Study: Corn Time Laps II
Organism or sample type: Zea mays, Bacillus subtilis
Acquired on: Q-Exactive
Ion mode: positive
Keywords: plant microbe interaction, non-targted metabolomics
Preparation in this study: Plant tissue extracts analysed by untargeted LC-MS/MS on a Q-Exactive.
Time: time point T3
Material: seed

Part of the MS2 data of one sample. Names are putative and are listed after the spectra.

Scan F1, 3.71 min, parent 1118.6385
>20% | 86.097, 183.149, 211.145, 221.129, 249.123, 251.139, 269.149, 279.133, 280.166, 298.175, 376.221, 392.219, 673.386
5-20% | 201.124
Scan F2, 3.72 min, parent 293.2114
>20% | 151.112 [C10H15O+], 275.201 [C18H27O2+], 293.210 [precursor]
5-20% | 81.070 [C6H9+], 95.049 [C6H7O+], 95.086 [C7H11+], 177.127 [C12H17O+]
<5% | 91.054, 93.070 [C7H9+], 99.081, 121.101, 141.091, 149.096 [C10H13O+], 159.117 [C12H15+]
Scan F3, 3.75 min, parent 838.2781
>20% | 177.055 [C10H9O3+]
5-20% | 109.028 [C6H5O2+], 145.028 [C9H5O2+], 303.085 [C16H15O6+], 515.156 [C26H27O11+]
<5% | 127.039 [C6H7O3+]
Scan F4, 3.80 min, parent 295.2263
>20% | 81.070 [C6H9+], 83.086 [C6H11+], 93.070 [C7H9+], 95.086 [C7H11+], 97.101 [C7H13+], 99.080 [C6H11O+], 107.086 [C8H11+], 111.080 [C7H11O+], 125.096 [C8H13O+], 147.117 [C11H15+], 151.112 [C10H15O+], 165.127 [C11H17O+], 277.216 [C18H29O2+], 295.226 [precursor]
Scan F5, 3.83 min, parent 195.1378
>20% | 79.054 [C6H7+], 81.070 [C6H9+], 91.054 [C7H7+], 93.070 [C7H9+], 95.085 [C7H11+], 107.086 [C8H11+], 133.101 [C10H13+], 135.117 [C10H15+], 136.048, 149.132 [C11H17+], 150.055, 159.117 [C12H15+], 177.127 [C12H17O+], 195.138 [precursor]
Scan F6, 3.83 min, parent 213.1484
>20% | 79.054 [C6H7+], 81.070 [C6H9+], 88.076, 91.054 [C7H7+], 93.070 [C7H9+], 95.086 [C7H11+], 107.086 [C8H11+], 121.101 [C9H13+], 133.101 [C10H13+], 135.117 [C10H15+], 149.133 [C11H17+], 159.117 [C12H15+]
5-20% | 83.086 [C6H11+], 195.138 [C12H19O2+]
Scan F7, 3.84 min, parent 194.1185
>20% | 135.044 [C8H7O2+], 194.118 [precursor]
5-20% | 166.050
<5% | 95.049 [C6H7O+], 107.049 [C7H7O+], 110.060 [C6H8NO+], 138.055 [C7H8NO2+], 149.047
Scan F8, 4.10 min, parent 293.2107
>20% | 107.086 [C8H11+], 151.112 [C10H15O+], 275.200 [C18H27O2+], 293.210 [precursor]
5-20% | 79.054 [C6H7+], 81.070 [C6H9+], 91.054 [C7H7+], 93.070 [C7H9+], 95.049 [C6H7O+], 105.070 [C8H9+], 119.085 [C9H11+], 133.101 [C10H13+], 145.101 [C11H13+], 147.117 [C11H15+]
Scan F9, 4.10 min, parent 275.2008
>20% | 105.070 [C8H9+], 119.086 [C9H11+], 133.101 [C10H13+], 147.117 [C11H15+], 275.200 [precursor]
5-20% | 81.070 [C6H9+], 91.054 [C7H7+], 95.086 [C7H11+], 107.086 [C8H11+], 113.060 [C6H9O2+], 131.086 [C10H11+], 145.101 [C11H13+], 159.117 [C12H15+], 257.190 [C18H25O+]
Scan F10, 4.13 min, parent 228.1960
>20% | 81.070 [C6H9+], 83.086 [C6H11+], 95.086 [C7H11+], 97.101 [C7H13+], 109.101 [C8H13+], 133.101 [C10H13+], 175.148 [C13H19+], 193.159 [C13H21O+]
5-20% | 93.070 [C7H9+], 97.065 [C6H9O+], 119.085 [C9H11+], 147.117 [C11H15+], 151.149 [C11H19+], 228.198 [precursor]
Scan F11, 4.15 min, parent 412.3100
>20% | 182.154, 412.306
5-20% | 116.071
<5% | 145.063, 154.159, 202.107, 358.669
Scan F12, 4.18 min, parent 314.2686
>20% | 296.258 [C18H34NO2+], 314.268 [precursor]
5-20% | 81.070 [C6H9+], 95.086 [C7H11+], 141.127 [C9H17O+], 278.247 [C18H32NO+]
<5% | 107.085 [C8H11+], 123.116 [C9H15+], 135.117 [C10H15+], 140.157, 182.153 [C11H20NO+], 210.133, 278.221, 296.230

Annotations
F1 (1118.6385): No confident match or formula.
F2 (293.2114): Ion formula C18H29O3+; adduct and structure open.
F3 (838.2781): [M+NH4]+ of C38H44O20: Smiglaside C (Not validated), COc1cc(C=CC(=O)OCC2OC(CO)(OC3OC(COC(C)=O)C(OC(C)=O)C(O)C3OC(C)=O)C(OC(=O)C=Cc3ccc(O)c(OC)c3)C2O)ccc1O, or an isomer much like it. Class: Carboxylic acids and derivatives. Confidence 0.99.
Chance of each structure for C38H44O20 [M+NH4]+: Smiglaside C (Not validated), COc1cc(C=CC(=O)OCC2OC(CO)(OC3OC(COC(C)=O)C(OC(C)=O)C(O)C3OC(C)=O)C(OC(=O)C=Cc3ccc(O)c(OC)c3)C2O)ccc1O, p=0.35 | COc1cc(C=CC(=O)OCC2OC(COC(C)=O)(OC3OC(COC(C)=O)C(O)C(O)C3O)C(OC(=O)C=Cc3ccc(O)c(OC)c3)C2OC(C)=O)ccc1O, p=0.03 | not listed, p=0.62
F4 (295.2263): Ion formula C18H31O3+; adduct and structure open. Class: Fatty Acyls. Confidence 1.00.
F5 (195.1378): Ion formula C12H19O2+; adduct and structure open. Confidence 1.00.
F6 (213.1484): Ion formula C12H21O3+; adduct and structure open.
F7 (194.1185): Ion formula C11H16NO2+; adduct and structure open. Confidence 0.92.
F8 (293.2107): Ion formula C18H29O3+; adduct and structure open. Confidence 1.00.
F9 (275.2008): Ion formula C18H27O2+; adduct and structure open. Class: Fatty Acyls.
F10 (228.1960): Ion formula C13H26NO2+; adduct and structure open. Class: Fatty Acyls. Confidence 1.00.
F11 (412.3100): Not annotated.
F12 (314.2686): Ion formula C18H36NO3+; adduct and structure open. Confidence 0.99.
